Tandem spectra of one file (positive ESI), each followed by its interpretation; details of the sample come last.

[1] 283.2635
83.086 / 0.47 "C6H11+", 85.102 / 0.64, 97.065 / 0.36 "C6H9O+", 97.101 / 0.69 "C7H13+", 111.082 / 0.35,
135.116 / 0.56 "C10H15+", 139.111 / 0.57 "C9H15O+", 153.128 / 0.45, 163.148 / 0.39, 167.144 / 0.46 "C11H19O+",
181.161 / 0.40, 247.244 / 0.87, 265.252 / 1.00 "C18H33O+", 266.257 / 0.57
Composition C18H35O2+; not identified further. Estimated probability 1.00. Elutes at 6.4 min.

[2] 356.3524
79.053 / 0.08 "C6H7+", 83.088 / 0.11, 97.104 / 0.22, 99.064 / 0.09, 100.076 / 0.11 "C5H10NO+",
109.069 / 0.08, 114.090 / 0.12, 115.116 / 0.09, 303.311 / 0.09, 321.309 / 0.21,
322.319 / 0.11, 331.306 / 0.09, 338.341 / 1.00 "C22H44NO+", 339.351 / 0.26
Composition C22H46NO2+; not identified further. Estimated probability 0.97. Elutes at 7.1 min.

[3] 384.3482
83.086 / 0.20, 87.043 / 0.08, 113.098 / 0.06, 114.091 / 0.12 "C6H12NO+", 121.105 / 0.11,
125.136 / 0.07, 139.151 / 0.08, 142.162 / 0.06, 149.134 / 0.09, 303.304 / 0.08 "C22H39+",
321.313 / 0.11 "C22H41O+", 338.342 / 1.00 "C22H44NO+", 339.349 / 0.37, 382.451 / 0.09
Composition C23H46NO3+; not identified further. Estimated probability 0.99. Elutes at 7.7 min.

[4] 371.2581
145.102 / 0.29, 147.117 / 0.48 "C11H15+", 159.118 / 0.10, 161.132 / 0.08 "C12H17+", 197.133 / 0.10 "C15H17+",
199.148 / 0.16 "C15H19+", 213.164 / 0.10 "C16H21+", 307.243 / 0.11 "C23H31+", 325.252 / 1.00 "C23H33O+", 326.255 / 0.21,
335.234 / 0.11 "C24H31O+", 353.248 / 0.30 "C24H33O2+", 354.252 / 0.07, 371.259 / 0.83 "precursor"
Composition C24H35O3+; not identified further. Estimated probability 1.00. Elutes at 5.1 min.

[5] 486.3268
89.060 / 0.07 "C4H9O2+", 133.087 / 0.12, 143.107 / 1.00 "C8H15O2+", 144.111 / 0.06, 145.098 / 0.05,
177.114 / 0.04, 178.116 / 0.04, 221.143 / 0.03, 275.185 / 0.03, 412.287 / 0.03,
469.304 / 0.19, 470.307 / 0.03, 483.267 / 0.03, 486.328 / 0.22 "precursor"
C22H48NO10+; most likely C22H44O10 as [M+NH4]+. No structure assigned. Estimated probability 0.96. Elutes at 4.2 min.
Structure candidates for C22H44O10 [M+NH4]+, most likely first: CCCCCC(=O)OCCOCCOCCOCCOCCOCCOCCOCCO: 0.45 | not listed: 0.55

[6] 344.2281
89.060 / 0.37 "C4H9O2+ (piece *CCOCCO)", 133.086 / 0.34, 134.089 / 0.03, 177.112 / 0.13, 221.139 / 0.04,
327.201 / 1.00 "C14H31O8+", 328.204 / 0.16, 344.229 / 0.07 "precursor"
[M+NH4]+ of C14H30O8: heptaethylene glycol, OCCOCCOCCOCCOCCOCCOCCO. Estimated probability 0.97. Elutes at 2.4 min.
Structure candidates for C14H30O8 [M+NH4]+, most likely first: heptaethylene glycol, OCCOCCOCCOCCOCCOCCOCCO: 0.97 | not listed: 0.03

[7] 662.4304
89.059 / 0.17 "C4H9O2+", 133.089 / 0.17, 143.107 / 1.00 "C8H15O2+", 144.111 / 0.05, 177.115 / 0.17,
339.087 / 0.05, 377.007 / 0.06, 509.708 / 0.05, 535.217 / 0.06, 645.405 / 0.11 "C30H61O14+",
646.417 / 0.14, 659.201 / 0.07, 660.875 / 0.06, 662.432 / 1.00 "precursor"
Composition C30H64NO14+; not identified further. Estimated probability 0.94. Elutes at 4.4 min.

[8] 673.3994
89.060 / 0.15 "C4H9O2+", 133.086 / 0.11, 169.123 / 0.06 "C10H17O2+", 215.127 / 1.00 "C11H19O4+", 216.134 / 0.13,
259.155 / 0.25 "C13H23O5+", 303.181 / 0.20 "C15H27O6+", 329.198 / 0.05, 391.233 / 0.05 "C19H35O8+", 435.271 / 0.05,
479.277 / 0.07, 655.391 / 0.24 "C31H59O14+", 656.395 / 0.11, 673.393 / 0.17 "precursor"
C31H61O15+; most likely C31H60O15 as [M+H]+. No structure assigned. Estimated probability 0.94. Elutes at 4.0 min.
Structure candidates for C31H60O15 [M+H]+, most likely first: O=C(O)CCCCCCCC(=O)OCCOCCOCCOCCOCCOCCOCCOCCOCCOCCOCCO (in silico): 0.22 | not listed: 0.78

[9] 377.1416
189.039 / 0.01 "C7H9O6+", 262.149 / 0.01, 319.136 / 0.12 "C12H24NaO8+", 320.134 / 0.02, 377.141 / 1.00 "precursor"
Composition C14H26NaO10+; not identified further. Estimated probability 0.92. Elutes at 2.4 min.

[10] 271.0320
92.050 / 0.15 "C6H6N+ (piece *c1ccc(N)cc1)", 108.045 / 0.16 "C6H6NO+", 116.028 / 0.05 "C3H6N3S+", 156.012 / 1.00 "C6H6NO2S+ (piece *S(=O)(=O)c1ccc(N)cc1)", 157.016 / 0.08,
271.031 / 0.51 "precursor"
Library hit: sulfamethizole; C9H10N4O2S2; [M+H]+; n1nc(NS(=O)(=O)c2ccc(N)cc2)sc1C. Elutes at 2.5 min.

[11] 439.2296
89.059 / 0.01 "C4H9O2+", 95.085 / 0.03 "C7H11+", 121.100 / 0.02, 135.118 / 0.03 "C10H15+", 177.163 / 0.03 "C13H21+",
259.166 / 0.02 "C15H24NaO2+", 317.208 / 0.02 "C18H30NaO3+", 319.188 / 0.06 "C17H28NaO4+", 377.231 / 0.02 "C20H34NaO5+", 379.210 / 0.13,
423.322 / 0.01, 437.184 / 0.02, 437.247 / 0.06, 439.231 / 1.00 "precursor"
C21H36NaO8+; most likely C21H36O8 as [M+Na]+. No structure assigned. Class: Carboxylic acids and derivatives. Estimated probability 0.94. Elutes at 5.7 min.

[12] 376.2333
79.053 / 0.10 "C6H7+", 93.071 / 0.19, 119.084 / 0.17 "C9H11+", 120.089 / 0.08, 121.101 / 1.00 "C9H13+",
133.104 / 0.11, 139.114 / 0.10, 161.132 / 0.94 "C12H17+", 179.145 / 0.23, 183.098 / 0.09,
239.163 / 0.33 "C14H23O3+", 240.169 / 0.21, 299.186 / 0.62 "C16H27O5+", 361.294 / 0.09
C18H34NO7+; most likely C18H30O7 as [M+NH4]+. No structure assigned. Estimated probability 0.92. Elutes at 4.6 min.

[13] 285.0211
92.050 / 0.17, 108.045 / 0.12 "C6H6NO+", 130.017 / 0.04 "C4H5ClN3+ (piece *Nc1ccc(Cl)nn1)", 156.011 / 1.00 "C6H6NO2S+ (piece *S(=O)(=O)c1ccc(N)cc1)", 157.014 / 0.08,
285.021 / 0.59 "precursor"
[M+H]+ of C10H9ClN4O2S: Sulfachloropyridazine, Nc1ccc(S(=O)(=O)Nc2ccc(Cl)nn2)cc1. Estimated probability 0.91. Elutes at 2.8 min.
Structure candidates for C10H9ClN4O2S [M+H]+, most likely first: Sulfachloropyridazine, Nc1ccc(S(=O)(=O)Nc2ccc(Cl)nn2)cc1: 0.91 | Sulfaclozine, Nc1ccc(S(=O)(=O)Nc2cncc(Cl)n2)cc1: 0.04 | not listed: 0.05

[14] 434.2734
95.084 / 0.35 "C7H11+", 107.086 / 0.11, 121.104 / 0.16, 135.119 / 0.17, 137.132 / 0.14 "C10H17+",
162.132 / 0.10, 177.164 / 1.00 "C13H21+", 211.175 / 0.10, 237.186 / 0.29 "C15H25O2+", 286.861 / 0.11,
295.228 / 0.15, 297.205 / 0.59 "C17H29O4+", 298.208 / 0.11, 357.227 / 0.76 "C19H33O6+"
C21H40NO8+; most likely C21H36O8 as [M+NH4]+. No structure assigned. Estimated probability 0.92. Elutes at 5.7 min.
Structure candidates for C21H36O8 [M+NH4]+, most likely first: [7-acetyloxy-4,4-bis(3-acetyloxypropyl)heptyl] acetate, CC(=O)OCCCC(CCCOC(C)=O)(CCCOC(C)=O)CCCOC(C)=O: 0.07 | [(2S,3S,4R)-2,3,4-triacetyloxytridecyl] acetate, CCCCCCCCCC(OC(C)=O)C(OC(C)=O)C(COC(C)=O)OC(C)=O: 0.05 | not listed: 0.88

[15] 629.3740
87.043 / 0.05 "C4H7O2+", 133.085 / 0.21, 177.110 / 0.08, 215.128 / 1.00 "C11H19O4+", 216.131 / 0.13,
241.145 / 0.08, 254.151 / 0.05, 259.152 / 0.08 "C13H23O5+", 303.176 / 0.18, 347.205 / 0.09 "C17H31O7+",
435.254 / 0.05, 529.343 / 0.05, 611.365 / 0.31 "C29H55O13+", 612.372 / 0.07
C29H57O14+; most likely C29H56O14 as [M+H]+. No structure assigned. Estimated probability 0.94. Elutes at 3.9 min.
Structure candidates for C29H56O14 [M+H]+, most likely first: O=C(O)CCCCCCCC(=O)OCCOCCOCCOCCOCCOCCOCCOCCOCCOCCO (in silico): 0.20 | not listed: 0.80

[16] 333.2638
81.071 / 0.09 "C6H9+", 85.065 / 0.08 "C5H9O+", 95.085 / 0.14 "C7H11+", 113.097 / 0.13, 127.111 / 0.09 "C8H15O+",
135.120 / 0.13, 147.117 / 0.08 "C11H15+", 183.139 / 0.08, 201.151 / 0.10, 261.226 / 0.09,
279.232 / 1.00 "C18H31O2+", 280.236 / 0.13, 297.242 / 0.15 "C18H33O3+", 298.244 / 0.08
C18H37O5+; most likely C18H36O5 as [M+H]+. No structure assigned. Estimated probability 0.95. Elutes at 4.8 min.
Structure candidates for C18H36O5 [M+H]+, most likely first: 10,11,12-trihydroxyoctadecanoic acid, CCCCCCC(O)C(O)C(O)CCCCCCCCC(=O)O: 0.09 | 9,11,12-trihydroxyoctadecanoic acid, CCCCCCC(O)C(O)CC(O)CCCCCCCC(=O)O: 0.04 | 9,10,12-trihydroxyoctadecanoic acid, CCCCCCC(O)CC(O)C(O)CCCCCCCC(=O)O: 0.04 | Isophloionolic acid, O=C(O)CCCCCCCC(O)C(O)CCCCCCCCO: 0.03 | not listed: 0.80

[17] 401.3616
81.069 / 0.09, 109.101 / 1.00 "C8H13+", 110.102 / 0.19, 127.112 / 0.18 "C8H15O+", 133.080 / 0.04,
239.237 / 0.06 "C16H31O+", 297.277 / 0.06 "C19H37O2+", 326.217 / 0.04, 365.336 / 0.10, 366.336 / 0.04,
381.342 / 0.04, 383.347 / 0.04, 394.441 / 0.04, 399.284 / 0.04
Composition C24H49O4+; not identified further. This ion alone may not settle the call. Estimated probability 0.95. Elutes at 7.8 min.

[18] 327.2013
89.060 / 0.91 "C4H9O2+", 90.064 / 0.04, 133.086 / 0.94, 134.089 / 0.04, 177.112 / 0.41,
178.116 / 0.03, 221.137 / 0.07 "C10H21O5+", 239.148 / 0.05 "C10H23O6+", 283.174 / 0.07 "C12H27O7+", 327.201 / 1.00 "precursor"
Composition C14H31O8+; not identified further. Estimated probability 1.00. Elutes at 2.4 min.

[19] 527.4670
99.081 / 0.25 "C6H11O+", 117.091 / 0.68 "C6H13O2+", 118.100 / 0.20, 121.101 / 0.15 "C9H13+", 123.064 / 0.13 "C4H11O4+",
135.120 / 0.14, 149.134 / 0.10, 175.135 / 0.23, 219.218 / 0.10, 237.222 / 0.74 "C16H29O+",
255.232 / 1.00 "C16H31O2+", 256.238 / 0.24, 291.216 / 0.13 "C15H31O5+", 473.442 / 0.10
Composition C32H63O5+; not identified further. Estimated probability 0.95. Elutes at 8.6 min.

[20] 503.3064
87.045 / 0.05, 89.060 / 0.70 "C4H9O2+ (piece *CCOCCO)", 131.070 / 0.05 "C6H11O3+", 133.086 / 1.00, 134.089 / 0.08,
175.096 / 0.05 "C8H15O4+", 177.112 / 0.60, 178.115 / 0.05, 221.138 / 0.18 "C10H21O5+ (piece *CCOCCOCCOCCOCCO)", 265.164 / 0.10 "C12H25O6+ (piece *CCOCCOCCOCCOCCOCCO)",
309.190 / 0.06, 415.255 / 0.04, 459.281 / 0.08 "C20H43O11+", 503.306 / 0.98 "precursor"
[M+H]+ of undecaethylene glycol (C22H46O12); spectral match. OCCOCCOCCOCCOCCOCCOCCOCCOCCOCCOCCO. Elutes at 2.8 min.

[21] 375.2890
109.100 / 0.09 "C8H13+", 121.099 / 0.08, 147.119 / 0.12, 149.056 / 0.16, 159.115 / 0.13,
175.147 / 0.11 "C13H19+", 211.142 / 0.09, 229.195 / 0.09 "C17H25+", 337.258 / 0.14, 340.273 / 0.09,
355.267 / 0.22, 356.268 / 0.09, 357.279 / 1.00 "C24H37O2+", 358.283 / 0.17
Composition C24H39O3+; not identified further. Class: Steroids and steroid derivatives. Estimated probability 1.00. Elutes at 5.4 min.

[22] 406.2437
93.069 / 0.07 "C7H9+", 105.069 / 0.06 "C8H9+", 107.086 / 0.14 "C8H11+", 119.085 / 0.07 "C9H11+", 121.102 / 0.12,
149.132 / 1.00 "C11H17+", 189.165 / 0.11, 205.158 / 0.05 "C14H21O+", 269.176 / 0.12 "C15H25O4+", 289.178 / 0.09 "C18H25O3+",
325.255 / 0.05, 327.221 / 0.05, 329.196 / 0.48 "C17H29O6+", 349.206 / 0.05
C19H36NO8+; most likely C19H32O8 as [M+NH4]+. No structure assigned. Class: Carboxylic acids and derivatives. Estimated probability 0.93. Elutes at 5.2 min.

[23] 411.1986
93.070 / 0.04 "C7H9+", 107.087 / 0.02, 121.100 / 0.02 "C9H13+", 149.132 / 0.25 "C11H17+", 150.137 / 0.02,
167.142 / 0.02 "C11H19O+", 231.132 / 0.02, 291.156 / 0.07 "C15H24NaO4+", 292.164 / 0.02, 349.201 / 0.02,
351.177 / 0.13 "C17H28NaO6+", 352.184 / 0.02, 409.223 / 0.05, 411.199 / 1.00 "precursor"
C19H32NaO8+; most likely C19H32O8 as [M+Na]+. No structure assigned. Estimated probability 0.95. Elutes at 5.2 min.

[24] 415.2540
87.044 / 0.03 "C4H7O2+", 89.060 / 0.88 "C4H9O2+ (piece *CCOCCO)", 90.063 / 0.03, 131.070 / 0.03 "C6H11O3+", 133.086 / 1.00,
134.090 / 0.05, 177.112 / 0.50, 178.117 / 0.05, 221.139 / 0.13 "C10H21O5+ (piece *CCOCCOCCOCCOCCO)", 265.165 / 0.06 "C12H25O6+ (piece *CCOCCOCCOCCOCCOCCO)",
327.200 / 0.06 "C14H31O8+ (piece *OCCOCCOCCOCCOCCOCCOCCO)", 371.228 / 0.09 "C16H35O9+", 415.254 / 0.96 "precursor"
Level 2: Nonaethylene glycol | C18H38O10 | [M+H]+ | O(CCO)CCOCCOCCOCCOCCOCCOCCOCCO. Elutes at 2.6 min.

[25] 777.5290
147.116 / 0.13 "C11H15+", 199.148 / 0.05 "C15H19+", 325.253 / 0.45 "C23H33O+", 326.254 / 0.08, 335.234 / 0.06,
353.249 / 0.14 "C24H33O2+", 354.256 / 0.07, 371.259 / 1.00 "C24H35O3+", 372.265 / 0.15, 389.268 / 0.96 "C24H37O4+",
390.269 / 0.31, 427.213 / 0.06 "C25H31O6+", 445.232 / 0.08, 757.393 / 0.05
Composition C48H73O8+; not identified further. Estimated probability 1.00. Elutes at 5.2 min.

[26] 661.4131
87.044 / 0.02 "C4H7O2+", 227.201 / 0.01 "C14H27O2+", 255.232 / 0.02 "C16H31O2+", 256.235 / 0.02, 257.234 / 0.01,
375.200 / 0.01, 407.183 / 0.01, 451.230 / 0.01, 603.407 / 0.08, 604.411 / 0.03,
658.394 / 0.01, 658.481 / 0.01, 659.423 / 0.01, 661.412 / 1.00 "precursor"
C32H62NaO12+; most likely C32H62O12 as [M+Na]+. No structure assigned. Estimated probability 0.92. Elutes at 6.9 min.
Structure candidates for C32H62O12 [M+Na]+, most likely first: CCCCCCCCCCCCCC(=O)OCCOCCOCCOCCOCCOCCOCCOCCOCC(=O)O (in silico): 0.23 | not listed: 0.77

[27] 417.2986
106.048 / 0.26, 121.101 / 0.24 "C9H13+", 145.064 / 0.32 "C10H9O+", 163.075 / 0.24 "C10H11O2+", 177.166 / 0.39,
199.168 / 0.22 "C12H23O2+", 217.198 / 0.19, 237.185 / 0.22 "C15H25O2+", 237.222 / 0.32 "C16H29O+", 297.207 / 0.16 "C20H27NO+•",
312.254 / 1.00 "C18H34NO3+", 357.230 / 0.17, 399.288 / 0.41, 415.262 / 0.16
C21H41N2O6+; most likely C21H40N2O6 as [M+H]+. No structure assigned. Class: Carboxylic acids and derivatives. Estimated probability 0.92. Elutes at 5.7 min.
Structure candidates for C21H40N2O6 [M+H]+, most likely first: CCCCCCCCCCCCCC(O)CC(=O)NCC(=O)NC(CO)C(=O)O (in silico): 0.11 | CC(C)CCCCCCCCCCC(O)CC(=O)NCC(=O)NC(CO)C(=O)O (in silico): 0.05 | not listed: 0.84

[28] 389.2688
145.101 / 0.07 "C11H13+", 147.117 / 0.15 "C11H15+", 197.133 / 0.04, 199.149 / 0.05, 213.164 / 0.05 "C16H21+",
307.242 / 0.07 "C23H31+", 325.253 / 0.44 "C23H33O+", 326.256 / 0.08, 335.237 / 0.06 "C24H31O+", 353.247 / 0.18 "C24H33O2+",
354.251 / 0.04, 371.258 / 1.00 "C24H35O3+", 372.262 / 0.22, 389.269 / 0.08 "precursor"
Composition C24H37O4+; not identified further. Class: Steroids and steroid derivatives. Estimated probability 1.00. Elutes at 5.1 min.

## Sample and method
Source: Homo sapiens
Acquired on: maXis impact HD
Study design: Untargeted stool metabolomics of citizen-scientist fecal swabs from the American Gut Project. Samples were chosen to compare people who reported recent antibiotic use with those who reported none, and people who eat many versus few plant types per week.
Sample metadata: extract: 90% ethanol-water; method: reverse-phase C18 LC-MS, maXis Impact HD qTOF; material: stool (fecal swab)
Study: American Gut Phase 1 - Metabolomics
Repository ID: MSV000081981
